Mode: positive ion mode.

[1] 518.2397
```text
• mz 518.238 intensity 9 C28H32N5O5+ precursor
• mz 500.228 intensity 14 C28H30N5O4+ (H2O lost)
• mz 440.172 intensity 100 C25H22N5O3+ (C3H10O2 lost)
• mz 228.076 intensity 4
• mz 213.102 intensity 32 C13H13N2O+
```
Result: Likely formula C28H31N5O5 ([M+H]+, ion C28H32N5O5+). Likely class: Diazanaphthalenes. Confidence 0.97. RT = 6.3 min

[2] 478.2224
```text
• mz 478.222 intensity 24 C28H32NO6+ precursor
• mz 460.211 intensity 31 C28H30NO5+ (H2O lost)
• mz 442.202 intensity 7 C28H28NO4+ (2 H2O lost)
• mz 434.232 intensity 15 C27H32NO4+ (CO2 lost)
• mz 416.222 intensity 23 C27H30NO3+ (CH2O3 lost)
• mz 376.189 intensity 15 C24H26NO3+ (C4H6O3 lost)
• mz 338.139 intensity 3
• mz 245.117 intensity 41 C15H17O3+
• mz 234.112 intensity 100 C13H16NO3+
• mz 227.106 intensity 34 C15H15O2+
• mz 201.127 intensity 22 C14H17O+
• mz 199.111 intensity 18 C14H15O+
• mz 185.095 intensity 7 C13H13O+
• mz 183.115 intensity 5
• mz 173.131 intensity 4
• mz 159.116 intensity 15 C12H15+
• mz 93.070 intensity 6 C7H9+
```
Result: The ion is C28H32NO6+. Confidence 0.91. RT = 6.3 min

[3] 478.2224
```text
• mz 416.219 intensity 4
• mz 270.149 intensity 4
• mz 245.116 intensity 17 C15H17O3+
• mz 234.112 intensity 100 C13H16NO3+
• mz 227.107 intensity 51 C15H15O2+
• mz 217.123 intensity 9 C14H17O2+
• mz 209.096 intensity 6 C15H13O+
• mz 201.127 intensity 25 C14H17O+
• mz 199.112 intensity 54 C14H15O+
• mz 198.110 intensity 8
• mz 197.106 intensity 8
• mz 185.096 intensity 7 C13H13O+
• mz 183.116 intensity 17 C14H15+
• mz 173.132 intensity 9 C13H17+
• mz 171.117 intensity 7 C13H15+
• mz 159.117 intensity 16 C12H15+
• mz 159.080 intensity 6 C11H11O+
• mz 157.101 intensity 5 C12H13+
• mz 137.058 intensity 4
• mz 128.070 intensity 10 C6H10NO2+
• mz 107.049 intensity 8 C7H7O+
• mz 93.070 intensity 17 C7H9+
```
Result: Tentative composition C28H32NO6+. Confidence 0.72. RT = 6.3 min

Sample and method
Organism or sample type: Penicillium atrosanguineum
Instrument: 6545 Q-TOF LC/MS
Preparation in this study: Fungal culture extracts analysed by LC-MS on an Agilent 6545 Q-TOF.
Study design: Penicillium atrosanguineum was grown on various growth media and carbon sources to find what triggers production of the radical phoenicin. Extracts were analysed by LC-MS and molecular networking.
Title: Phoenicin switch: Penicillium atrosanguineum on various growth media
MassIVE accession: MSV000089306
